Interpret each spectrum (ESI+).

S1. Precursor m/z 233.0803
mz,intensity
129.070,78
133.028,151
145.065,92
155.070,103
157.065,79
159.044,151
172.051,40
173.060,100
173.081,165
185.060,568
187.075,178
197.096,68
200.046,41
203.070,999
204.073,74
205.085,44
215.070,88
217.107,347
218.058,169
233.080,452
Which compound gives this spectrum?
The ion is C13H13O4+. (p = 0.97). tR 565 s.
Peaks: 129.070 C10H9+; 133.028 C8H5O2+; 145.065 C10H9O+ loss of C3H4O3; 157.065 C11H9O+ loss of C2H4O3; 159.044 C10H7O2+ loss of C3H6O2; 173.060 C11H9O2+ loss of C2H4O2; 185.060 C12H9O2+ loss of CH4O2; 187.075 C12H11O2+ loss of CH2O2; 203.070 C12H11O3+ loss of CH2O; 205.085 C12H13O3+ loss of CO; 215.070 C13H11O3+ loss of H2O; 233.080 C13H13O4+ precursor

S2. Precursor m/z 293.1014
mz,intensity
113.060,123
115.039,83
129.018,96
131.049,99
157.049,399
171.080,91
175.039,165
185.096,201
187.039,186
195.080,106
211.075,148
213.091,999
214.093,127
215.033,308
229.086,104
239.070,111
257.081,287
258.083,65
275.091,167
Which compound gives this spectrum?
C15H17O6+; most likely C15H16O6 as [M+H]+. No structure assigned. (p = 0.90). tR 563 s.
Peaks: 113.060 C6H9O2+; 115.039 C5H7O3+; 129.018 C5H5O4+; 131.049 C9H7O+; 157.049 C7H9O4+; 171.080 C12H11O+; 175.039 C10H7O3+; 185.096 C13H13O+; 187.039 C11H7O3+; 195.080 C14H11O+ loss of CH6O5; 211.075 C14H11O2+ loss of CH6O4; 213.091 C14H13O2+ loss of CH4O4; 215.033 C12H7O4+ loss of C3H10O2; 229.086 C14H13O3+ loss of CH2O2 + H2O; 239.070 C15H11O3+ loss of 3 H2O; 257.081 C15H13O4+ loss of 2 H2O; 275.091 C15H15O5+ loss of H2O

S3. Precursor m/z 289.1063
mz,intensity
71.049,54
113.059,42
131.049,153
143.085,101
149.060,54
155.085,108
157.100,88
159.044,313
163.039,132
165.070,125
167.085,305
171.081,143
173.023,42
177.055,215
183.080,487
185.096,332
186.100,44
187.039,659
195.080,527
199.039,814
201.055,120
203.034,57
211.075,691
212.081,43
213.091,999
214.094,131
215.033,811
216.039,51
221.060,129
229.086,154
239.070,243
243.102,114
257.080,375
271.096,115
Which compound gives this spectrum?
C16H17O5+; most likely C16H16O5 as [M+H]+. No structure assigned. (p = 0.87). tR 568 s.
Peaks: 71.049 C4H7O+; 113.059 C6H9O2+; 131.049 C9H7O+; 143.085 C11H11+; 149.060 C9H9O2+; 155.085 C12H11+; 157.100 C12H13+; 159.044 C10H7O2+; 163.039 C9H7O3+; 165.070 C13H9+; 167.085 C13H11+; 171.081 C12H11O+; 177.055 C10H9O3+; 183.080 C13H11O+; 185.096 C13H13O+; 187.039 C11H7O3+; 195.080 C14H11O+ loss of C2H6O4; 199.039 C12H7O3+ loss of C4H10O2; 201.055 C12H9O3+ loss of C4H8O2; 203.034 C11H7O4+ loss of C5H10O; 211.075 C14H11O2+ loss of C2H6O3; 213.091 C14H13O2+ loss of C2H4O3; 215.033 C12H7O4+ loss of C4H10O; 221.060 C15H9O2+ loss of CH8O3; 229.086 C14H13O3+ loss of C2H4O2; 239.070 C15H11O3+ loss of CH6O2; 243.102 C15H15O3+ loss of CH2O2; 257.080 C15H13O4+ loss of CH4O; 271.096 C16H15O4+ loss of H2O

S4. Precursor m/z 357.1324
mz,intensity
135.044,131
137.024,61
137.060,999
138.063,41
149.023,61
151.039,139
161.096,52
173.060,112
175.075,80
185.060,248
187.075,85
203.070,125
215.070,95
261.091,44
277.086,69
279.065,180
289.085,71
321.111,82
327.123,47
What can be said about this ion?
C20H21O6+; most likely C20H20O6 as [M+H]+. No structure assigned. (p = 0.93). tR 567 s.
Structure candidates, most likely first: 0.49 Pluviatilol, COc1cc(C2OCC3C(c4ccc5c(c4)OCO5)OCC23)ccc1O as [M+H]+; 0.17 COc1ccc(C2OCC3C(c4ccc5c(c4)OCO5)OCC23)cc1O as [M+H]+; 0.05 COc1cc(C2OCC(C(O)c3ccc4c(c3)OCO4)C2CO)ccc1O as [M+H-H2O]+; 0.03 COc1cc(O)ccc1C1OCC2C(c3ccc4c(c3)OCO4)OCC12 as [M+H]+; 0.03 COc1cc(C2OCC3(c4ccc5c(c4)OCO5)COCC23)ccc1O as [M+H]+; 0.23 other
Peaks: 135.044 C8H7O2+; 137.024 C7H5O3+; 137.060 C8H9O2+; 149.023 C8H5O3+; 151.039 C8H7O3+; 161.096 C11H13O+; 173.060 C11H9O2+; 175.075 C11H11O2+; 185.060 C12H9O2+; 187.075 C12H11O2+; 203.070 C12H11O3+; 215.070 C13H11O3+; 261.091 C18H13O2+ loss of C2H8O4; 277.086 C18H13O3+ loss of C2H8O3; 279.065 C17H11O4+ loss of C3H10O2; 289.085 C19H13O3+ loss of CH8O3; 321.111 C20H17O4+ loss of 2 H2O; 327.123 C19H19O5+ loss of CH2O

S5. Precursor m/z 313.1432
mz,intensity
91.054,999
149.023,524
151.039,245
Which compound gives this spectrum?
[M+H]+ of C19H20O4: Benzyl butyl phthalate, CCCCOC(=O)c1ccccc1C(=O)OCc1ccccc1, or an isomer much like it. (p = 0.96). tR 569 s.
Structure candidates for C19H20O4 [M+H]+, most likely first: 0.47 Benzyl butyl phthalate, CCCCOC(=O)c1ccccc1C(=O)OCc1ccccc1; 0.53 other
Peaks: 91.054 C7H7+; 149.023 C8H5O3+; 151.039 C8H7O3+

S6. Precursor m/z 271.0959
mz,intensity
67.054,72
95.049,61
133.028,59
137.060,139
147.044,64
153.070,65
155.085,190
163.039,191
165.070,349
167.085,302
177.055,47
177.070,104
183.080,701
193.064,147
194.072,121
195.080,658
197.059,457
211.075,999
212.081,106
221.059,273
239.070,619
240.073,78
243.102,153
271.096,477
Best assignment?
The ion is C16H15O4+. (p = 1.00). tR 566 s.
Peaks: 67.054 C5H7+; 95.049 C6H7O+; 133.028 C8H5O2+; 137.060 C8H9O2+; 147.044 C9H7O2+; 153.070 C12H9+; 155.085 C12H11+; 163.039 C9H7O3+; 165.070 C13H9+; 167.085 C13H11+; 177.055 C10H9O3+ loss of C6H6O; 177.070 C14H9+ loss of C2H6O4; 183.080 C13H11O+ loss of C3H4O3; 193.064 C14H9O+ loss of C2H6O3; 195.080 C14H11O+ loss of C2H4O3; 197.059 C13H9O2+ loss of C3H6O2; 211.075 C14H11O2+ loss of C2H4O2; 221.059 C15H9O2+ loss of CH6O2; 239.070 C15H11O3+ loss of CH4O; 243.102 C15H15O3+ loss of CO; 271.096 C16H15O4+ precursor

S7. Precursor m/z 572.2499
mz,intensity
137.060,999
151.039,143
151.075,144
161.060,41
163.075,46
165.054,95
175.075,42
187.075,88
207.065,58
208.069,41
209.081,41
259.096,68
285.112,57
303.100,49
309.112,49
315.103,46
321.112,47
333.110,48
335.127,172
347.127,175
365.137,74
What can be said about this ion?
C30H38NO10+; most likely C30H34O10 as [M+NH4]+. No structure assigned. (p = 0.98). tR 569 s.
Peaks: 137.060 C8H9O2+; 151.039 C8H7O3+; 151.075 C9H11O2+; 161.060 C10H9O2+; 163.075 C10H11O2+; 165.054 C9H9O3+; 175.075 C11H11O2+; 187.075 C12H11O2+; 207.065 C11H11O4+; 209.081 C11H13O4+; 259.096 C15H15O4+; 285.112 C17H17O4+; 303.100 C20H15O3+; 309.112 C19H17O4+; 321.112 C20H17O4+; 333.110 C21H17O4+; 335.127 C21H19O4+; 347.127 C22H19O4+; 365.137 C22H21O5+

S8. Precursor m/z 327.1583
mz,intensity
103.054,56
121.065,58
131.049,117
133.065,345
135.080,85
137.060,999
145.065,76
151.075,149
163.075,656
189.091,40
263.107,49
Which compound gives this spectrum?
The ion is C20H23O4+. (p = 1.00). tR 573 s.
Structure candidates, most likely first: 0.30 Secoisolariciresinol, COc1cc(CC(CO)C(CO)Cc2ccc(O)c(OC)c2)ccc1O as [M+H-2H2O]+; 0.03 COc1ccc2c(c1)CC(C1COc3ccc(OC)cc3C1)CO2 as [M+H]+; 0.67 other
Peaks: 103.054 C8H7+; 121.065 C8H9O+; 131.049 C9H7O+; 133.065 C9H9O+; 135.080 C9H11O+; 137.060 C8H9O2+; 145.065 C10H9O+; 151.075 C9H11O2+; 163.075 C10H11O2+; 189.091 C12H13O2+; 263.107 C18H15O2+ loss of C2H8O2

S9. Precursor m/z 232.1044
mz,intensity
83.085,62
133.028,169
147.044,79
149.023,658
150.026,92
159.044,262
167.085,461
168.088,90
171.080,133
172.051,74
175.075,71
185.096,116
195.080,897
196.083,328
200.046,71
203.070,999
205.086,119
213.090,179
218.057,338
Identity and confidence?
Not annotated. tR 561 s.

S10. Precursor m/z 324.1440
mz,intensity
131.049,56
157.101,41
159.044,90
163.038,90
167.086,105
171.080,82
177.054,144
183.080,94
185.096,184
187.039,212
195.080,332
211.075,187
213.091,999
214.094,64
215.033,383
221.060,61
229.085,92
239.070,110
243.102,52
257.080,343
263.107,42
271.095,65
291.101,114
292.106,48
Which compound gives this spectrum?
C16H22NO6+; most likely C16H18O6 as [M+NH4]+. No structure assigned. (p = 0.99). tR 569 s.
Peaks: 131.049 C9H7O+; 157.101 C12H13+; 159.044 C10H7O2+; 163.038 C9H7O3+; 167.086 C13H11+; 171.080 C12H11O+; 177.054 C10H9O3+; 183.080 C13H11O+; 185.096 C13H13O+; 195.080 C14H11O+; 211.075 C14H11O2+; 213.091 C14H13O2+; 221.060 C15H9O2+; 229.085 C14H13O3+ loss of C2H9NO3; 239.070 C15H11O3+ loss of CH11NO3; 243.102 C15H15O3+ loss of CH7NO3; 257.080 C15H13O4+ loss of CH9NO2; 271.095 C16H15O4+ loss of 2 H2O + NH3

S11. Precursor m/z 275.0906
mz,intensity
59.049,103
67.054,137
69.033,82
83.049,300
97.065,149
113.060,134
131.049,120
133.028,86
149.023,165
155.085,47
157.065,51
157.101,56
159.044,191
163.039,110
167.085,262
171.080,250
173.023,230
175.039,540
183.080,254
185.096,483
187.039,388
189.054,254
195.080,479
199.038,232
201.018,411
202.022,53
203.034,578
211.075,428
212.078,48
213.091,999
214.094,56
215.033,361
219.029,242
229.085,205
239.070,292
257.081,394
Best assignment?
C15H15O5+; most likely C15H14O5 as [M+H]+. No structure assigned. (p = 0.83). tR 568 s.
Peaks: 59.049 C3H7O+; 67.054 C5H7+; 69.033 C4H5O+; 83.049 C5H7O+; 97.065 C6H9O+; 113.060 C6H9O2+; 131.049 C9H7O+; 133.028 C8H5O2+; 149.023 C8H5O3+; 155.085 C12H11+; 157.065 C11H9O+; 157.101 C12H13+; 159.044 C10H7O2+; 163.039 C9H7O3+; 167.085 C13H11+; 171.080 C12H11O+; 175.039 C10H7O3+; 183.080 C13H11O+ loss of C2H4O4; 185.096 C13H13O+ loss of C2H2O4; 187.039 C11H7O3+ loss of C4H8O2; 189.054 C11H9O3+ loss of C4H6O2; 195.080 C14H11O+ loss of CH4O4; 199.038 C12H7O3+ loss of C3H8O2; 203.034 C11H7O4+ loss of C4H8O; 211.075 C14H11O2+ loss of CH2O2 + H2O; 213.091 C14H13O2+ loss of CH2O3; 215.033 C12H7O4+ loss of C3H8O; 219.029 C11H7O5+ loss of C4H8; 229.085 C14H13O3+ loss of CH2O2; 239.070 C15H11O3+ loss of 2 H2O; 257.081 C15H13O4+ loss of H2O

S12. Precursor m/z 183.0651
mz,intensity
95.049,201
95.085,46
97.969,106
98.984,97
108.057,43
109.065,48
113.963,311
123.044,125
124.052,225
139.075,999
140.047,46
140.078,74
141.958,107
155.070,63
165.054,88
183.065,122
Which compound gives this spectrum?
C9H11O4+; most likely C9H10O4 as [M+H]+. No structure assigned. (p = 0.98). tR 574 s.
Peaks: 95.049 C6H7O+ loss of C3H4O3; 95.085 C7H11+ loss of C2O4; 109.065 C7H9O+ loss of C2H2O3; 123.044 C7H7O2+ loss of C2H4O2; 139.075 C8H11O2+ loss of CO2; 155.070 C8H11O3+ loss of CO; 165.054 C9H9O3+ loss of H2O; 183.065 C9H11O4+ precursor

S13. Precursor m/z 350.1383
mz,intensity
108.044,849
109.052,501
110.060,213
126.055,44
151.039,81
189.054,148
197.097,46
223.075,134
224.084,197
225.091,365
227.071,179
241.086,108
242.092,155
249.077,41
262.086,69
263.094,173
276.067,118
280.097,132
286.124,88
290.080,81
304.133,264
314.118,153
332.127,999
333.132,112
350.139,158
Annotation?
The ion is C21H20NO4+. (p = 0.91). tR 560 s.
Peaks: 108.044 C6H6NO+; 110.060 C6H8NO+; 126.055 C6H8NO2+; 151.039 C8H7O3+; 189.054 C11H9O3+; 197.097 C14H13O+; 223.075 C15H11O2+; 225.091 C15H13O2+; 227.071 C14H11O3+; 241.086 C15H13O3+; 262.086 C17H12NO2+ loss of C4H8O2; 276.067 C17H10NO3+ loss of C4H10O; 280.097 C17H14NO3+ loss of C4H6O; 286.124 C20H16NO+ loss of CH2O2 + H2O; 290.080 C18H12NO3+ loss of C3H8O; 304.133 C20H18NO2+ loss of CH2O2; 314.118 C21H16NO2+ loss of 2 H2O; 332.127 C21H18NO3+ loss of H2O; 350.139 C21H20NO4+ precursor

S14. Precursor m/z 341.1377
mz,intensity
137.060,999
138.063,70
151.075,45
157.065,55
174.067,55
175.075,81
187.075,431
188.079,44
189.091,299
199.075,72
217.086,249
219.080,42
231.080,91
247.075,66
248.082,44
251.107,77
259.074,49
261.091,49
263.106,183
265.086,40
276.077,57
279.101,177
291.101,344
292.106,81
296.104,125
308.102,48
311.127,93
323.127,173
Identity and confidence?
The ion is C20H21O5+. (p = 1.00). tR 563 s.
Peaks: 137.060 C8H9O2+; 151.075 C9H11O2+; 157.065 C11H9O+; 175.075 C11H11O2+; 187.075 C12H11O2+; 189.091 C12H13O2+; 199.075 C13H11O2+; 217.086 C13H13O3+; 219.080 C16H11O+; 231.080 C17H11O+; 247.075 C17H11O2+ loss of C3H10O3; 251.107 C17H15O2+ loss of C3H6O3; 259.074 C18H11O2+ loss of C2H10O3; 261.091 C18H13O2+ loss of C2H8O3; 263.106 C18H15O2+ loss of C2H6O3; 265.086 C17H13O3+ loss of C3H8O2; 279.101 C18H15O3+ loss of C2H6O2; 291.101 C19H15O3+ loss of CH6O2; 311.127 C19H19O4+ loss of CH2O; 323.127 C20H19O4+ loss of H2O

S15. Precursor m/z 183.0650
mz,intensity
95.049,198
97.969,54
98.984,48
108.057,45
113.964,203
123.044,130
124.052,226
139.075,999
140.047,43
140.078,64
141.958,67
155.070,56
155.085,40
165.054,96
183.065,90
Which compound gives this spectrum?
C9H11O4+; most likely C9H10O4 as [M+H]+. No structure assigned. (p = 0.98). tR 563 s.
Peaks: 95.049 C6H7O+ loss of C3H4O3; 123.044 C7H7O2+ loss of C2H4O2; 139.075 C8H11O2+ loss of CO2; 155.070 C8H11O3+ loss of CO; 165.054 C9H9O3+ loss of H2O; 183.065 C9H11O4+ precursor

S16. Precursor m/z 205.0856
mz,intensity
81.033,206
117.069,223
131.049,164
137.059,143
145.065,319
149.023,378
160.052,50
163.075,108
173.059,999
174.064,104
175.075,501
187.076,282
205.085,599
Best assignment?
The ion is C12H13O3+. (p = 1.00). tR 574 s.
Peaks: 81.033 C5H5O+; 117.069 C9H9+ loss of C3H4O3; 131.049 C9H7O+ loss of C3H6O2; 137.059 C8H9O2+ loss of C4H4O; 145.065 C10H9O+ loss of C2H4O2; 149.023 C8H5O3+ loss of C4H8; 163.075 C10H11O2+ loss of C2H2O; 173.059 C11H9O2+ loss of CH4O; 175.075 C11H11O2+ loss of CH2O; 187.076 C12H11O2+ loss of H2O; 205.085 C12H13O3+ precursor

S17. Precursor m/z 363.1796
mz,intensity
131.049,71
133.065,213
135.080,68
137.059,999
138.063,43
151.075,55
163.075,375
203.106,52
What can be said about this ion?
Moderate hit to Secoisolariciresinol, COc1cc(CC(CO)C(CO)Cc2ccc(O)c(OC)c2)ccc1O; C20H26O6 as [M+H]+. The formula is firmer than the structure. Class: Dibenzylbutane lignans. tR 573 s.
Peaks: 131.049 C9H7O+; 133.065 C9H9O+; 135.080 C9H11O+; 137.059 C8H9O2+; 151.075 C9H11O2+; 163.075 C10H11O2+; 203.106 C13H15O2+

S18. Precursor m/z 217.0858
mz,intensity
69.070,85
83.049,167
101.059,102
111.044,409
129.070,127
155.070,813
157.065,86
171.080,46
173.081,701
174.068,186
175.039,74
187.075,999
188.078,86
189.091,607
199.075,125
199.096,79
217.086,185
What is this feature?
The ion is C13H13O3+. (p = 1.00). tR 573 s.
Peaks: 69.070 C5H9+; 83.049 C5H7O+; 101.059 C5H9O2+; 111.044 C6H7O2+; 129.070 C10H9+ loss of C3H4O3; 157.065 C11H9O+ loss of C2H4O2; 171.080 C12H11O+ loss of CH2O2; 175.039 C10H7O3+ loss of C3H6; 187.075 C12H11O2+ loss of CH2O; 189.091 C12H13O2+ loss of CO; 199.075 C13H11O2+ loss of H2O; 217.086 C13H13O3+ precursor

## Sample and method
Listed for the study as a whole: Bacteria, Fungi
MS platform: Q Exactive Plus
Preparation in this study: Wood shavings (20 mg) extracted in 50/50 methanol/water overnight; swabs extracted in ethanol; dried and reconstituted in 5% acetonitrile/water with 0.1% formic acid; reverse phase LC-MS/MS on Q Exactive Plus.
Method: reverse phase LC-MS/MS, Q Exactive Plus
Material: wood shavings extract
Extract: 50% methanol soak
Dataset: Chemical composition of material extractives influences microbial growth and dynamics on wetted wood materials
Tags: metabolomics, built environment, wood
